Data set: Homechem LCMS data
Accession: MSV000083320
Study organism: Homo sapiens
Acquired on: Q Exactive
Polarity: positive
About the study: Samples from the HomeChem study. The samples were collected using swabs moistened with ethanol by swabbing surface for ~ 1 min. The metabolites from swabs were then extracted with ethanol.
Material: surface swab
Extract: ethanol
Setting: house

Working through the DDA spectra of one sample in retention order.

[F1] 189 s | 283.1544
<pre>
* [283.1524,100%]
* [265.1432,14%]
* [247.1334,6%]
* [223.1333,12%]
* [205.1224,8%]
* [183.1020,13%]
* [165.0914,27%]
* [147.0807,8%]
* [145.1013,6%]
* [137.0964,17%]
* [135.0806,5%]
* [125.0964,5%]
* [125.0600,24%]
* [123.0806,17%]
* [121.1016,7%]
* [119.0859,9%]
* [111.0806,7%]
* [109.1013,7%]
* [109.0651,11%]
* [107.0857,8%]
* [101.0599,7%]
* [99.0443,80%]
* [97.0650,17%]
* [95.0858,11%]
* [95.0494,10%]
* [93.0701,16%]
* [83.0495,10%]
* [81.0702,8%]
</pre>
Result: No confident match or formula.

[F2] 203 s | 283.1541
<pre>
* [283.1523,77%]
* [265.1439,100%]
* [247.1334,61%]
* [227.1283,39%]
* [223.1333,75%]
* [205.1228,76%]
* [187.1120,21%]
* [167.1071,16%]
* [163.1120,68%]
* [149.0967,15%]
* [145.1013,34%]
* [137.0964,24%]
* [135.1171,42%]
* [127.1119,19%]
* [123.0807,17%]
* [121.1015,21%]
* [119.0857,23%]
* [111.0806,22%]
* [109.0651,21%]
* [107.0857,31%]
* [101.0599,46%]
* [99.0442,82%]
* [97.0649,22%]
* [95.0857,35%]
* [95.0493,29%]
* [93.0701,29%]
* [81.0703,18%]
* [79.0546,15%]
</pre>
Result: Unassigned.

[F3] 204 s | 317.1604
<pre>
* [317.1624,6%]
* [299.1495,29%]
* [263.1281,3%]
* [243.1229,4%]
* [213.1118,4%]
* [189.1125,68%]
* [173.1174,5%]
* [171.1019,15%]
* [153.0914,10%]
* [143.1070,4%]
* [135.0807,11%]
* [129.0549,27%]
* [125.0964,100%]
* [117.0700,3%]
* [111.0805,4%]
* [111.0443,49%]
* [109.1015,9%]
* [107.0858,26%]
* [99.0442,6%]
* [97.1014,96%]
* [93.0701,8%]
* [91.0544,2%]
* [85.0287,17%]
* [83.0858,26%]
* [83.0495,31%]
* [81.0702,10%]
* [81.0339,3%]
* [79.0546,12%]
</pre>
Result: The ion is C15H25O7+. Confidence 0.99.
Fragment ions: 317.1624 precursor; 299.1495 C15H23O6+; 243.1229 C12H19O5+; 189.1125 C9H17O4+; 173.1174 C9H17O3+; 171.1019 C9H15O3+; 153.0914 C9H13O2+; 143.1070 C8H15O2+; 129.0549 C6H9O3+; 111.0805 C7H11O+; 111.0443 C6H7O2+; 109.1015 C8H13+; 107.0858 C8H11+; 99.0442 C5H7O2+; 97.1014 C7H13+; 93.0701 C7H9+; 85.0287 C4H5O2+; 83.0858 C6H11+; 83.0495 C5H7O+; 81.0702 C6H9+; 79.0546 C6H7+

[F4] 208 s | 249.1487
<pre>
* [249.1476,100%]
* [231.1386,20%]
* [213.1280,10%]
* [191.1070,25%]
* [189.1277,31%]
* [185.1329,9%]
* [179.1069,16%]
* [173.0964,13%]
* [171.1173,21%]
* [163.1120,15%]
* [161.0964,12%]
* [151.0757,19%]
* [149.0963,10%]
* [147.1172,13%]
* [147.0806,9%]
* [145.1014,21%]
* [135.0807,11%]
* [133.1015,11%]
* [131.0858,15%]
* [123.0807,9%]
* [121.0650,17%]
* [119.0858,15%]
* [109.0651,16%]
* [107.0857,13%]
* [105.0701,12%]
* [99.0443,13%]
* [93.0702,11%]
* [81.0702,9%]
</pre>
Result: No confident match or formula.

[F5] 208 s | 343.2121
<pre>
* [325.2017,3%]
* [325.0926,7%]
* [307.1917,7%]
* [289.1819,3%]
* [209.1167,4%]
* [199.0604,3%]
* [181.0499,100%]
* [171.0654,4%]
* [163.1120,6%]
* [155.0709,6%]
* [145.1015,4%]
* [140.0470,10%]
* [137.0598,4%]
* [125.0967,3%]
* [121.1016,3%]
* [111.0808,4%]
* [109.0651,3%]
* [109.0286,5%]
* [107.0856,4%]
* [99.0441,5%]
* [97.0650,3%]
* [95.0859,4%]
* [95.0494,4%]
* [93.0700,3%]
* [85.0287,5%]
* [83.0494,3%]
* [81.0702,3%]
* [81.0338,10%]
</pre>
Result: The ion is C18H31O6+. Another ion of the same compound would help confirm this. Confidence 0.94.
Fragment ions: 307.1917 C18H27O4+; 181.0499 C9H9O4+; 163.1120 C11H15O+; 155.0709 C8H11O3+; 145.1015 C11H13+; 137.0598 C8H9O2+; 111.0808 C7H11O+; 109.0286 C6H5O2+; 99.0441 C5H7O2+; 95.0859 C7H11+; 95.0494 C6H7O+; 85.0287 C4H5O2+; 81.0338 C5H5O+
